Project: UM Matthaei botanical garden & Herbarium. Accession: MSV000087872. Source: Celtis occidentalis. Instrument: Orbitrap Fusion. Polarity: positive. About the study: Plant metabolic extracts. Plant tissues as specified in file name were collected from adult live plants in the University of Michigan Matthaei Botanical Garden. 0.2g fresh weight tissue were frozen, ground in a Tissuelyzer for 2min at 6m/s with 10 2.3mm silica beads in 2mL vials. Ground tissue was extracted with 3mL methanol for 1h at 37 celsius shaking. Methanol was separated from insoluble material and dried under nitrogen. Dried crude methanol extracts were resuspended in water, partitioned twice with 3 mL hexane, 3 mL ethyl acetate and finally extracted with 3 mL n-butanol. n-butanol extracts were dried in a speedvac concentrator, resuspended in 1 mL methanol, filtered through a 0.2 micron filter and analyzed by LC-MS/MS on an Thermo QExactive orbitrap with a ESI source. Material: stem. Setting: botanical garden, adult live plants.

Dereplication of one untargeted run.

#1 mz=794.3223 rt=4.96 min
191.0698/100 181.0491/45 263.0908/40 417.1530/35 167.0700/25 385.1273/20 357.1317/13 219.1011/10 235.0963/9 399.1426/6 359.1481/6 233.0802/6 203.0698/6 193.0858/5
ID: Main product ions: 263.0908 C14H15O5+, 191.0698 C11H11O3+, 181.0491 C9H9O4+. C38H52NO17+; most likely C38H48O17 as [M+NH4]+. No structure assigned. Class: Lignan glycosides.

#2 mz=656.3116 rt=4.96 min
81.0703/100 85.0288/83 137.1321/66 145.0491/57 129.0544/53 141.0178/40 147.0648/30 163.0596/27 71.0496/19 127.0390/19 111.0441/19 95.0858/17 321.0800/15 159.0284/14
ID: Fragments: 145.0491 C6H9O4+, 137.1321 C10H17+, 85.0288 C4H5O2+, 81.0703 C6H9+. C28H50NO16+; most likely C28H46O16 as [M+NH4]+. No structure assigned. Class: Organooxygen compounds.

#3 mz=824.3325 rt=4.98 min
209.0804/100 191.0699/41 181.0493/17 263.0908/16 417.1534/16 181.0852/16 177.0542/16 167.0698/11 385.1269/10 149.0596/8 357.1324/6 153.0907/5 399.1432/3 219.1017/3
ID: C39H54NO18+; most likely C39H50O18 as [M+NH4]+. No structure assigned. Class: Lignan glycosides.
Ranked candidates for C39H50O18 [M+NH4]+: COc1cc(C2OCC3C(c4cc(OC)c(OC(CO)C(O)c5cc(OC)c(OC6OC(CO)C(O)C(O)C6O)c(OC)c5)c(OC)c4)OCC23)cc(OC)c1O 0.09; COc1cc(C(O)C(CO)Oc2c(OC)cc(C3OCC4C(c5cc(OC)c(OC6OC(CO)C(O)C(O)C6O)c(OC)c5)OCC34)cc2OC)cc(OC)c1O 0.07; other 0.84

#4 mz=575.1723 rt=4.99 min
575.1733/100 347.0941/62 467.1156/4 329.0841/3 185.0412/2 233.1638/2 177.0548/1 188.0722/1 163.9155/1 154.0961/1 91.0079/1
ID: Assigned ions: 467.1156 C19H24NaO12+, 347.0941 C12H20NaO10+, 329.0841 C12H18NaO9+. C26H32NaO13+; most likely C26H32O13 as [M+Na]+. No structure assigned.

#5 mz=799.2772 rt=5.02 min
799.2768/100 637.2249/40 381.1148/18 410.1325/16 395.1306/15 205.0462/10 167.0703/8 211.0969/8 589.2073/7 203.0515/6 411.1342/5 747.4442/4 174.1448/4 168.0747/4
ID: Assigned ions: 637.2249 C32H38NaO12+, 395.1306 C17H24NaO9+, 381.1148 C16H22NaO9+, 167.0703 C9H11O3+. C38H48NaO17+; most likely C38H48O17 as [M+Na]+. No structure assigned.
Ranked candidates for C38H48O17 [M+Na]+: COc1cc(C2Oc3c(OC)cc(C=CCO)cc3C2CO)cc(OC)c1OC(CO)C(O)c1cc(OC)c(OC2OC(CO)C(O)C(O)C2O)c(OC)c1 (in silico) 0.06; COc1cc(C2OCC3C(c4cc(OC)c(OC(CO)C(O)c5cc(OC)c(OC6OC(CO)C(O)C(O)C6O)c(OC)c5)c(OC)c4)OCC23)ccc1O (in silico) 0.05; other 0.89

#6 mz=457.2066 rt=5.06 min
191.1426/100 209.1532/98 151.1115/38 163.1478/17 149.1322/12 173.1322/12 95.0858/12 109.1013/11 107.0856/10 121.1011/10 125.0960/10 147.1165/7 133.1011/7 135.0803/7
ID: Fragments: 209.1532 C13H21O2+, 191.1426 C13H19O+. The ion is C22H33O10+.

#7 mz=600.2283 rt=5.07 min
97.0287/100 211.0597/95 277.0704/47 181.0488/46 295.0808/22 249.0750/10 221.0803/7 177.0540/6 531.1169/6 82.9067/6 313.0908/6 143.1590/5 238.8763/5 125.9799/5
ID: Assigned ions: 277.0704 C14H13O6+, 211.0597 C10H11O5+, 97.0287 C5H5O2+. C27H38NO14+; most likely C27H34O14 as [M+NH4]+. No structure assigned. Class: Tannins.
Ranked candidates for C27H34O14 [M+NH4]+: COc1cc(C(=O)OCC2(O)COC(OC3C(OCc4ccccc4)OC(CO)C(O)C3O)C2O)cc(OC)c1O 0.18; other 0.82

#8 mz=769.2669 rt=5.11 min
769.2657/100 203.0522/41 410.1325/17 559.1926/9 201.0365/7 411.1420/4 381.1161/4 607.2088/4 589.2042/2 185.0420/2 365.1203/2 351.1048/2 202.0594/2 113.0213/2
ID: C37H46NaO16+; most likely C37H46O16 as [M+Na]+. No structure assigned. Class: Lignan glycosides.

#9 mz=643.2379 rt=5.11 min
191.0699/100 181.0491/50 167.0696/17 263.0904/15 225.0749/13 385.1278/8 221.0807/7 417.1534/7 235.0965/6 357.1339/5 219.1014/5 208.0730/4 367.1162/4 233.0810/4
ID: Fragments: 385.1278 C21H21O7+, 263.0904 C14H15O5+, 225.0749 C11H13O5+, 191.0699 C11H11O3+, 181.0491 C9H9O4+, 167.0696 C9H11O3+. Formula C33H38O13, ion [M+H]+. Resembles HDPP-syringaresinol (COc1cc(C(=O)C(CO)Oc2c(OC)cc(C3OCC4C(c5cc(OC)c(O)c(OC)c5)OCC34)cc2OC)cc(OC)c1O) but not peak for peak; possibly an isomer.

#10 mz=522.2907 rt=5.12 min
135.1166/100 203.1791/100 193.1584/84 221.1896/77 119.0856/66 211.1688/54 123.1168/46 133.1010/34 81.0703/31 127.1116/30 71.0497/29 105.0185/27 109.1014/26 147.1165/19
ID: Main product ions: 203.1791 C15H23+, 193.1584 C13H21O+, 135.1166 C10H15+. C24H44NO11+; most likely C24H40O11 as [M+NH4]+. No structure assigned.

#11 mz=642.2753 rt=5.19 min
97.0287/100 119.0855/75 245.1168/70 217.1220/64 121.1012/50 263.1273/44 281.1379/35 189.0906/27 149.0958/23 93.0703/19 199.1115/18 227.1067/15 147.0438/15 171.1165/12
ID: Main product ions: 245.1168 C15H17O3+, 119.0855 C9H11+, 97.0287 C5H5O2+. C30H44NO14+; most likely C30H40O14 as [M+NH4]+. No structure assigned.

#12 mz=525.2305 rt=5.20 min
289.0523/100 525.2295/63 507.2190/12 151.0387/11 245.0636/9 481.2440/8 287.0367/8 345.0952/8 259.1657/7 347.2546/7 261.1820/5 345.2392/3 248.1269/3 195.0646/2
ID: Fragments: 507.2190 C24H36NaO10+, 289.0523 C9H14NaO9+, 151.0387 C8H7O3+. C24H38NaO11+; most likely C24H38O11 as [M+Na]+. No structure assigned.

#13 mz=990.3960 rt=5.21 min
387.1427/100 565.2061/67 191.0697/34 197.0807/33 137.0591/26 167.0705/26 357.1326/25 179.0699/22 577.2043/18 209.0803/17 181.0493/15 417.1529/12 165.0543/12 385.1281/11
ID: Fragment formulas: 565.2061 C31H33O10+, 387.1427 C21H23O7+. C48H64NO21+; most likely C48H60O21 as [M+NH4]+. No structure assigned. Class: Lignan glycosides.

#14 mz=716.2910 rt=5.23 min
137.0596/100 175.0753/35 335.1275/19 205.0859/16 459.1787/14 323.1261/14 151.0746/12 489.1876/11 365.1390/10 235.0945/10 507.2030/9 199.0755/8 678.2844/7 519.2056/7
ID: Fragments: 175.0753 C11H11O2+, 137.0596 C8H9O2+. C36H46NO14+; most likely C36H42O14 as [M+NH4]+. No structure assigned.

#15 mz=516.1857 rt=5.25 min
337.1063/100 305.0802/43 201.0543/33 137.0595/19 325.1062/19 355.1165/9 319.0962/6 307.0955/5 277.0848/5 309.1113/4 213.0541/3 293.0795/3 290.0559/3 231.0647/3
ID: Peaks explained: 337.1063 C20H17O5+, 305.0802 C19H13O4+. C26H30NO10+; most likely C26H26O10 as [M+NH4]+. No structure assigned. Class: 2-arylbenzofuran flavonoids.

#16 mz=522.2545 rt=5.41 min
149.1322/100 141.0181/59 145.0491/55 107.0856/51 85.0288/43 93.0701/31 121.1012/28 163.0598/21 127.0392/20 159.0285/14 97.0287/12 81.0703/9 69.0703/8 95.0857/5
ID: Main product ions: 149.1322 C11H17+, 145.0491 C6H9O4+, 141.0181 C6H5O4+. C23H40NO12+; most likely C23H36O12 as [M+NH4]+. No structure assigned.

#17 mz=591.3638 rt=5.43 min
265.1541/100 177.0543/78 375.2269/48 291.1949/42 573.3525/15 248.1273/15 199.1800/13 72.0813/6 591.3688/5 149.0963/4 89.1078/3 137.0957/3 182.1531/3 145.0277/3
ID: Fragments: 375.2269 C21H31N2O4+, 265.1541 C14H21N2O3+, 177.0543 C10H9O3+. C32H51N2O8+; most likely C32H50N2O8 as [M+H]+. No structure assigned.

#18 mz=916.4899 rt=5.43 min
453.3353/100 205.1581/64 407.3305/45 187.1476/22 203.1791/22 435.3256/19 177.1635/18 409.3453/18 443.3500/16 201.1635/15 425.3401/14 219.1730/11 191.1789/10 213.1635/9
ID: Peaks explained: 453.3353 C30H45O3+, 407.3305 C29H43O+, 205.1581 C14H21O+, 187.1476 C14H19+. C45H74NO18+; most likely C45H70O18 as [M+NH4]+. No structure assigned.

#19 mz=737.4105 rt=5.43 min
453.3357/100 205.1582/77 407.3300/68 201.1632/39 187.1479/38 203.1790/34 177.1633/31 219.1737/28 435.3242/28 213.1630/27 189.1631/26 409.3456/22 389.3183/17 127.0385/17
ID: Fragment formulas: 453.3357 C30H45O3+, 407.3300 C29H43O+, 205.1582 C14H21O+, 201.1632 C15H21+. C39H61O13+; most likely C39H60O13 as [M+H]+. No structure assigned.

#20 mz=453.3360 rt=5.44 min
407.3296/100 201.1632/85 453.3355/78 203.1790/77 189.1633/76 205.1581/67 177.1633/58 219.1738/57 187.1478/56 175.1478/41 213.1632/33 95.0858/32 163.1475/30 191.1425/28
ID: Peaks explained: 407.3296 C29H43O+, 201.1632 C15H21+. The ion is C30H45O3+. Class: Prenol lipids.

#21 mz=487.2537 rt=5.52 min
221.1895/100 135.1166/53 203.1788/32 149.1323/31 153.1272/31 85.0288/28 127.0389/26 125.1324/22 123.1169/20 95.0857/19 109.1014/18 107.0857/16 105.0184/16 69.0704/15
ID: Peaks explained: 221.1895 C15H25O+, 135.1166 C10H15+. The ion is C24H39O10+.

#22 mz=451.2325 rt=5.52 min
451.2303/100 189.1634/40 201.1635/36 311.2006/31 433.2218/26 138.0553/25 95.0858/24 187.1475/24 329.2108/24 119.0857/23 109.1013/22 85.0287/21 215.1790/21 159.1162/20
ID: Fragments: 311.2006 C21H27O2+, 201.1635 C15H21+, 189.1634 C14H21+. Tentative composition C24H35O8+.

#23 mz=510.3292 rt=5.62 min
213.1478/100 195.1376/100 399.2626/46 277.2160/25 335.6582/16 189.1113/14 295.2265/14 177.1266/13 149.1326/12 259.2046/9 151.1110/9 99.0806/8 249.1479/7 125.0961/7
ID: Assigned ions: 213.1478 C12H21O3+, 195.1376 C12H19O2+. The ion is C24H48NO10+. Class: Fatty Acyls.

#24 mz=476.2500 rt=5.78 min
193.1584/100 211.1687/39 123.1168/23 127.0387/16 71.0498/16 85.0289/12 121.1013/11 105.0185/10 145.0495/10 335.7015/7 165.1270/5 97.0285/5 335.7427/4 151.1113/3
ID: Main product ions: 211.1687 C13H23O2+, 193.1584 C13H21O+, 123.1168 C9H15+. C22H38NO10+; most likely C22H34O10 as [M+NH4]+. No structure assigned. Class: Prenol lipids.
Ranked candidates for C22H34O10 [M+NH4]+: CC1=CC(=O)CC(C)(C)C1CCC(C)OC1OC(COC(=O)CC(=O)O)C(O)C(O)C1O 0.30; other 0.70

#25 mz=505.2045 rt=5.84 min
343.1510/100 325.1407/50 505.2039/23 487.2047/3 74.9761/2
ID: Main product ions: 343.1510 C18H24NaO5+, 325.1407 C18H22NaO4+. The ion is C24H34NaO10+.

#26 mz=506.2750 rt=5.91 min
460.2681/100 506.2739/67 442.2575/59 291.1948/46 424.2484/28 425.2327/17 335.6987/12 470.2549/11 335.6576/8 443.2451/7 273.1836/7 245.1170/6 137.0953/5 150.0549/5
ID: Fragment formulas: 470.2549 C27H36NO6+, 460.2681 C26H38NO6+, 442.2575 C26H36NO5+, 425.2327 C26H33O5+, 424.2484 C26H34NO4+, 291.1948 C18H27O3+. Tentative composition C27H40NO8+.

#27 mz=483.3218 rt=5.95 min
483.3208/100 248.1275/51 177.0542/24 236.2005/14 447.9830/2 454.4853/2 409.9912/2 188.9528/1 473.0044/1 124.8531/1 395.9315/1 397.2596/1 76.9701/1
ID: The ion is C29H43N2O4+.

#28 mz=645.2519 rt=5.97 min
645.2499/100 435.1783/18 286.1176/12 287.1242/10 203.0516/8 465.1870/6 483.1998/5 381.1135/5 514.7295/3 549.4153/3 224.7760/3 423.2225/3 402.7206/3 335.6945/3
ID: Assigned ions: 465.1870 C25H30NaO7+, 435.1783 C24H28NaO6+, 287.1242 C15H20NaO4+. C31H42NaO13+; most likely C31H42O13 as [M+Na]+. No structure assigned.

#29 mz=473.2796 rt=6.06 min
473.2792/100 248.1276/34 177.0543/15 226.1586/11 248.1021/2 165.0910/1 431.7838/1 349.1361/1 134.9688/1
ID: Fragment formulas: 248.1276 C14H18NO3+, 226.1586 C16H20N+, 177.0543 C10H9O3+. The ion is C30H37N2O3+.

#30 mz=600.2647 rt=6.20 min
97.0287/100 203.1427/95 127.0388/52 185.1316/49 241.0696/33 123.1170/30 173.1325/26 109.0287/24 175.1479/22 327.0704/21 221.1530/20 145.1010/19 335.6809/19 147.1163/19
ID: Assigned ions: 203.1427 C14H19O+, 127.0388 C6H7O3+, 97.0287 C5H5O2+. C28H42NO13+; most likely C28H38O13 as [M+NH4]+. No structure assigned.

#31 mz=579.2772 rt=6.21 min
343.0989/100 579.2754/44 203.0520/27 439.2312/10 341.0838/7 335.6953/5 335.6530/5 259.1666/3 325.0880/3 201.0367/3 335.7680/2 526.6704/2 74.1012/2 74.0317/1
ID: Fragment formulas: 343.0989 C13H20NaO9+, 203.0520 C6H12NaO6+. C28H44NaO11+; most likely C28H44O11 as [M+Na]+. No structure assigned.

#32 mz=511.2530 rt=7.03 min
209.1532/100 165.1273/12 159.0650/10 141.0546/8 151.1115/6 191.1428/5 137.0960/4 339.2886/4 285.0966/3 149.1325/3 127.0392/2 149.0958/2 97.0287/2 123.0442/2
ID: Fragment formulas: 209.1532 C13H21O2+, 165.1273 C11H17O+, 159.0650 C7H11O4+, 141.0546 C7H9O3+. The ion is C26H39O10+. Class: Fatty Acyls.

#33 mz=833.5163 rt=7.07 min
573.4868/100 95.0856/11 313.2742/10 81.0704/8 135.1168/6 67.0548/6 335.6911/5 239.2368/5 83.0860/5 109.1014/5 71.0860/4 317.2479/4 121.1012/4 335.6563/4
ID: Assigned ions: 573.4868 C37H65O4+, 313.2742 C19H37O3+, 95.0856 C7H11+. C43H78O13P+; most likely C43H77O13P as [M+H]+. No structure assigned. Class: Glycerophospholipids.
